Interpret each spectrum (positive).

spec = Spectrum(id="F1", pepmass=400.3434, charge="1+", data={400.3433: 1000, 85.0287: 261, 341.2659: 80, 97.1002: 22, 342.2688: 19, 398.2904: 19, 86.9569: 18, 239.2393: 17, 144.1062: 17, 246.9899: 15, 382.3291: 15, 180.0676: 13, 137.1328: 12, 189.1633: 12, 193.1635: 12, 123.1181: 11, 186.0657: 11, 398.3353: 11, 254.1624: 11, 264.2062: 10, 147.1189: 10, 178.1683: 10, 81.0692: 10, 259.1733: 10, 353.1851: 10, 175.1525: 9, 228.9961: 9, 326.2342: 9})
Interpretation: Composition C23H46NO4+; not identified further. Likely class: Fatty Acyls. It comes off at 477 s.

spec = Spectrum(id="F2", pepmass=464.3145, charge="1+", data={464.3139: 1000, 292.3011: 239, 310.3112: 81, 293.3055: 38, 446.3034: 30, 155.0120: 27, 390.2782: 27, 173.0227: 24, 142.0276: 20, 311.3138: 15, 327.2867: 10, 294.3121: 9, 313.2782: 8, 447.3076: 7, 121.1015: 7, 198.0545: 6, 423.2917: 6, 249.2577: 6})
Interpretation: Ion C23H47NO6P+, likely [M+H]+ of C23H46NO6P; structure open. Likely class: Glycerophospholipids. It comes off at 478 s.
Structure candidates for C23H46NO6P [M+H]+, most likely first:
- CCCCCC=CCC=CCCCCCCCCNCCOP(=O)(O)OCC(O)CO (in silico) 0.14
- something else 0.86

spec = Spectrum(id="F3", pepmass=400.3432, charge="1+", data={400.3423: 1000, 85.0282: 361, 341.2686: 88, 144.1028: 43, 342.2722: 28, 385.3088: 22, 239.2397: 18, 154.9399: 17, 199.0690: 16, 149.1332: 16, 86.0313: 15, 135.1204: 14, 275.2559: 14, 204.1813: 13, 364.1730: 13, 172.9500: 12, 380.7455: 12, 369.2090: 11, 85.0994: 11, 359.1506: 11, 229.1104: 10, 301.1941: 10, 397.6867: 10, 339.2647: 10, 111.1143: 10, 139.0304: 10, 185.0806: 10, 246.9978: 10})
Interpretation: CAR 16:0, C23H45NO4, [M+H]+; acylcarnitine by its class-specific fragments. The spectrum gives chain length, not branching or attachment site. It comes off at 478 s.

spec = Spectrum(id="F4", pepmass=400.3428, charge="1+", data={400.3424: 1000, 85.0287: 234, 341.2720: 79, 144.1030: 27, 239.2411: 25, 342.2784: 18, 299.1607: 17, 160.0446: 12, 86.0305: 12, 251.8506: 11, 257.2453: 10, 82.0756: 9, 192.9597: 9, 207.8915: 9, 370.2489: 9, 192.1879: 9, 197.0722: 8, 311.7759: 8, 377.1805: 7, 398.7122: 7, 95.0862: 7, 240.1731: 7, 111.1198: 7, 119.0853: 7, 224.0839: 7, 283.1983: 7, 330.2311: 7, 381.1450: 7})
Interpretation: CAR 16:0, C23H45NO4, [M+H]+; acylcarnitine by its class-specific fragments. It comes off at 479 s.

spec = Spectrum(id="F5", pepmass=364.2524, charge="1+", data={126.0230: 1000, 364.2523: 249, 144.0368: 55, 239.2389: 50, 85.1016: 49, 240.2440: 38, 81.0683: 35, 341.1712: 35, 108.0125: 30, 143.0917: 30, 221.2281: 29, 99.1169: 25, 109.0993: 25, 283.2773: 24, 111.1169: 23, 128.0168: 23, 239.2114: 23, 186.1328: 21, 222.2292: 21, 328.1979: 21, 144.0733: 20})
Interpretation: Fragments: 239.2389 C16H31O+, 126.0230 C2H8NO3S+, 85.1016 C6H13+. Tentative: Tau-C16:0 (C18H37NO4S, [M+H]+), CCCCCCCCCCCCCCCC(=O)NCCS(=O)(=O)O, or a close isomer. The spectrum does not place double bonds or branches. Compound class: Lipids and lipid-like molecules / Fatty Acyls. It comes off at 480 s.

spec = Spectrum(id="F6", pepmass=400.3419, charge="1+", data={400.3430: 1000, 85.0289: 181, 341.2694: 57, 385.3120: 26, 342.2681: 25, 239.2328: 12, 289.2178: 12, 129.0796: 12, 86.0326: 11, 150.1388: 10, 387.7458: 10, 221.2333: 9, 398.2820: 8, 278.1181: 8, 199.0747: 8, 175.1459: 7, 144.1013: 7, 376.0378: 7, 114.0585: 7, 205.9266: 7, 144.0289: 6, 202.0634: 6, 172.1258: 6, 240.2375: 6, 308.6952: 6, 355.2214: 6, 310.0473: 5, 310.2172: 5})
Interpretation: Peaks explained: 341.2694 C20H37O4+, 85.0289 C4H5O2+. Lipid: CAR 16:0 (C23H45NO4, [M+H]+). It comes off at 480 s.

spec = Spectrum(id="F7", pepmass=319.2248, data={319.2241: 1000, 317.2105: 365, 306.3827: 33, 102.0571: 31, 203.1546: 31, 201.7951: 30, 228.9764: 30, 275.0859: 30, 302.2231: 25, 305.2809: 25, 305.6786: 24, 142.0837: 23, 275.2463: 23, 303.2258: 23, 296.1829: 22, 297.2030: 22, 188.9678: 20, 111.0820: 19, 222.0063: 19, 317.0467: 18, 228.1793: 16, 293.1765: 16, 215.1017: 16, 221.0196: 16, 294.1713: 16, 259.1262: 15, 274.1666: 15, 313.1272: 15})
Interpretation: No annotation. It comes off at 487 s.

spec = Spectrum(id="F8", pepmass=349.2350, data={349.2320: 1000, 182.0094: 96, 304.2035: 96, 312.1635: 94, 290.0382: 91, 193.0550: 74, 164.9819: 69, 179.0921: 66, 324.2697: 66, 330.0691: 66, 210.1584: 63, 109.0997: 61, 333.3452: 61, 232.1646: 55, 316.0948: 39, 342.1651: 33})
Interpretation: No annotation. It comes off at 489 s.

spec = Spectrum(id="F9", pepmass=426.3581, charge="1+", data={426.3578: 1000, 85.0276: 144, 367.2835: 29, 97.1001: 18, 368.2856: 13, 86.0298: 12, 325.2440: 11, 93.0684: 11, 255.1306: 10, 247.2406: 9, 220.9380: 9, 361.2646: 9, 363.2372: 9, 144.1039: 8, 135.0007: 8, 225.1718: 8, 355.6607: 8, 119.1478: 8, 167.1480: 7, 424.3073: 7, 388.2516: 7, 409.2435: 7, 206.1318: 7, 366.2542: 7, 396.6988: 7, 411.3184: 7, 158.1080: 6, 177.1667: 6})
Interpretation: Fragments are those of a acylcarnitine. Mass fits CAR 18:1, C25H47NO4, as [M+H]+. The chain is known only by its carbons and double bonds. It comes off at 492 s.

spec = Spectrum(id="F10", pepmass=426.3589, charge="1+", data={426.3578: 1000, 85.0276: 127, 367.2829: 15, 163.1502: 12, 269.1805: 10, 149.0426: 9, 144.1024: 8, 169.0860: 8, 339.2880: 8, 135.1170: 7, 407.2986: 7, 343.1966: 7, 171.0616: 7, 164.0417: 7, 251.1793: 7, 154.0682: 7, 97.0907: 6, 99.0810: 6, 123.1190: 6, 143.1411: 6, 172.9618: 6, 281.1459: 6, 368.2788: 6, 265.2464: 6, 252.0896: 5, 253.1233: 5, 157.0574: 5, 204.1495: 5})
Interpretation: [M+H]+ of CAR 18:1, C25H47NO4 (rule-based lipid annotation). It comes off at 493 s.

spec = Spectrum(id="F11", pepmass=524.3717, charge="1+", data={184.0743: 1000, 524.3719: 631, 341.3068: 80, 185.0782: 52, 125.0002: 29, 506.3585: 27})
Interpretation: Fragment formulas: 341.3068 C21H41O3+, 184.0743 C5H15NO4P+. Composition C26H55NO7P+; not identified further. Likely class: Glycerophospholipids. It comes off at 495 s.

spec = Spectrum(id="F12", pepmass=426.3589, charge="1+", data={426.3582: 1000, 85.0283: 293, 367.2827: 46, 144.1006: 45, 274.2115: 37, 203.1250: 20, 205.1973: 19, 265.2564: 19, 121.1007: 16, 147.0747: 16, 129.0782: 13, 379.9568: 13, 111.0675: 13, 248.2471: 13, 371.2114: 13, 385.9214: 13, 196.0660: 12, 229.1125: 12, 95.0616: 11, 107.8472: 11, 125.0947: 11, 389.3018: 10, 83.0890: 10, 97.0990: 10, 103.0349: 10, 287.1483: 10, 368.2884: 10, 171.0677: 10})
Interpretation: Fragments: 367.2827 C22H39O4+, 205.1973 C15H25+, 121.1007 C9H13+, 85.0283 C4H5O2+. Composition C25H48NO4+; not identified further. Likely class: Fatty Acyls. It comes off at 495 s.

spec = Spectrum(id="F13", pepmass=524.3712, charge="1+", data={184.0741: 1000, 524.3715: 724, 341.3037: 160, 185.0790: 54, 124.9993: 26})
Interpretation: Composition C26H55NO7P+; not identified further. Likely class: Glycerophospholipids. It comes off at 497 s.

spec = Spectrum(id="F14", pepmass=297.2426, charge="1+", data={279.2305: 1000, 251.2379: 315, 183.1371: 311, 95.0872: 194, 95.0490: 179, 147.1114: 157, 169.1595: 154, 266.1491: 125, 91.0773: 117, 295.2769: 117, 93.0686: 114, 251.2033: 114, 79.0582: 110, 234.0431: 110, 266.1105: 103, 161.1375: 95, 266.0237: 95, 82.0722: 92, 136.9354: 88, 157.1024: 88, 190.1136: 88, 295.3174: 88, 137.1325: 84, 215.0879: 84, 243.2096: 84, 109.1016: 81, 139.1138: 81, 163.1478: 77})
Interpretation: Fragment formulas: 279.2305 C18H31O2+, 251.2379 C17H31O+, 183.1371 C11H19O2+. Composition C18H33O3+; not identified further. Likely class: Fatty Acyls. It comes off at 497 s.

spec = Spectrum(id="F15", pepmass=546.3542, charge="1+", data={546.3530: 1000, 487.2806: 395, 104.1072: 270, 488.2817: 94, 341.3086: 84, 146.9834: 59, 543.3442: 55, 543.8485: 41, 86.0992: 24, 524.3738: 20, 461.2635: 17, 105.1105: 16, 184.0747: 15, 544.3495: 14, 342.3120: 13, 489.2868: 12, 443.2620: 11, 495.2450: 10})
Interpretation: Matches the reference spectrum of LPC 18:0: C26H54NO7P, ion [M+Na]+. (lysophosphatidylcholine). It comes off at 504 s.

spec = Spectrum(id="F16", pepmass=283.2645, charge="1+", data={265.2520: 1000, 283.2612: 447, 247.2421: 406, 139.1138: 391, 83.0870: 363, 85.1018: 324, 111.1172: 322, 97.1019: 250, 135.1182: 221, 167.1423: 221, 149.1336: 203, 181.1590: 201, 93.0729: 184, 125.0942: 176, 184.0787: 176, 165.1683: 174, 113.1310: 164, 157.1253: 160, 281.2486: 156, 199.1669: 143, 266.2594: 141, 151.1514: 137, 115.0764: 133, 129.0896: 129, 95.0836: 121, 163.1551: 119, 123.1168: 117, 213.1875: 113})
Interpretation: Composition C18H35O2+; not identified further. It comes off at 505 s.

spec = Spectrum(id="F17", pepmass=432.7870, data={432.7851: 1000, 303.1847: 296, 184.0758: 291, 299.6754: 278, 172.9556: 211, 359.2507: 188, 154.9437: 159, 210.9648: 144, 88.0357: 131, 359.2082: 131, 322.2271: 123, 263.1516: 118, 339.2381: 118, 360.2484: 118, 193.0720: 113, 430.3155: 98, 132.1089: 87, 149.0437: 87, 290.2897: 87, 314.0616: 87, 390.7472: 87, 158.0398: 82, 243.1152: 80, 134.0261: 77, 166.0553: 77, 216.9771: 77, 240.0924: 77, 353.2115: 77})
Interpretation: No annotation. It comes off at 507 s.

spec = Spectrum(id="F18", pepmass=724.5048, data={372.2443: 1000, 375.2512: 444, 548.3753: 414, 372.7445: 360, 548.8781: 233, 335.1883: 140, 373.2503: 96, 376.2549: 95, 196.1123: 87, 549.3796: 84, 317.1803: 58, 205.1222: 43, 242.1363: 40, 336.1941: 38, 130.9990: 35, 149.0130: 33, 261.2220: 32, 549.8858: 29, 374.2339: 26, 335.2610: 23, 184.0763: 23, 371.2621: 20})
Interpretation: Not annotated. It comes off at 511 s.

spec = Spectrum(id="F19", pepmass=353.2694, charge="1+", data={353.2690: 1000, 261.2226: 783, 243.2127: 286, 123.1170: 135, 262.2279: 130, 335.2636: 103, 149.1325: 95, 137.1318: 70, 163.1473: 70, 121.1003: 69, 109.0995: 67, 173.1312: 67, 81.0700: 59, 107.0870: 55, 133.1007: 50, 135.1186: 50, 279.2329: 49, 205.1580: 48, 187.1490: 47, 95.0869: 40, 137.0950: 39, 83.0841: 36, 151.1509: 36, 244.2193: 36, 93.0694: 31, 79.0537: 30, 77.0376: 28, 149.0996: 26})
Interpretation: Composition C21H37O4+; not identified further. It comes off at 513 s.

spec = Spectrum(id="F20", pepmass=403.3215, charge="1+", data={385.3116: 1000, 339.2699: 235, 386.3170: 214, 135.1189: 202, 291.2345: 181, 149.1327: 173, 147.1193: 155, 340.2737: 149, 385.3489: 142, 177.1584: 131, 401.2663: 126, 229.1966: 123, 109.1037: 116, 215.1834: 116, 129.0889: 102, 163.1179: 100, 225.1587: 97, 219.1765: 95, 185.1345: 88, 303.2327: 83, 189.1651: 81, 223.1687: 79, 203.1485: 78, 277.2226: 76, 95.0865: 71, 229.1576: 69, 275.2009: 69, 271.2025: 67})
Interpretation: Composition C26H43O3+; not identified further. It comes off at 514 s.

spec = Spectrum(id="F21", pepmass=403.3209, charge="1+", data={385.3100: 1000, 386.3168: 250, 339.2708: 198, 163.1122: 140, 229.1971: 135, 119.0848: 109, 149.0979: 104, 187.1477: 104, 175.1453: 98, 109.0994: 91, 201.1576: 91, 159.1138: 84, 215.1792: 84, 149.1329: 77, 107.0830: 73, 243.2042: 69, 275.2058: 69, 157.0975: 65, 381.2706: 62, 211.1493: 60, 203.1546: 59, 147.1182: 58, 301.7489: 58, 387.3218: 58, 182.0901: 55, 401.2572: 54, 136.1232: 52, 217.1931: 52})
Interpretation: Fragments: 385.3100 C26H41O2+, 339.2708 C24H35O+, 229.1971 C17H25+, 163.1122 C11H15O+, 149.0979 C10H13O+, 119.0848 C9H11+. Composition C26H43O3+; not identified further. It comes off at 515 s.

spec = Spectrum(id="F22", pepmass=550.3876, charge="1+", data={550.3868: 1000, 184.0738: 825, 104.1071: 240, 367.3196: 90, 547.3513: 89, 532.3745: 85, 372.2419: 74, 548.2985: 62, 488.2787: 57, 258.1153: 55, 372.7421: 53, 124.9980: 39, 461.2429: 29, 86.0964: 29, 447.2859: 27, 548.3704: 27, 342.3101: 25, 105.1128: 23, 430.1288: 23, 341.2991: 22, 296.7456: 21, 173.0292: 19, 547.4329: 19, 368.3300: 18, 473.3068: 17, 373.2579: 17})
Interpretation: Lipid: LPC 20:1 (C28H56NO7P, [M+H]+). The chain is known only by its carbons and double bonds. It comes off at 516 s.

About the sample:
Organism: Mus musculus
Instrument: maXis
Method: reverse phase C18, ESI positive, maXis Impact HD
Extract: ethanol-water (9:1)
Material: feces
Study: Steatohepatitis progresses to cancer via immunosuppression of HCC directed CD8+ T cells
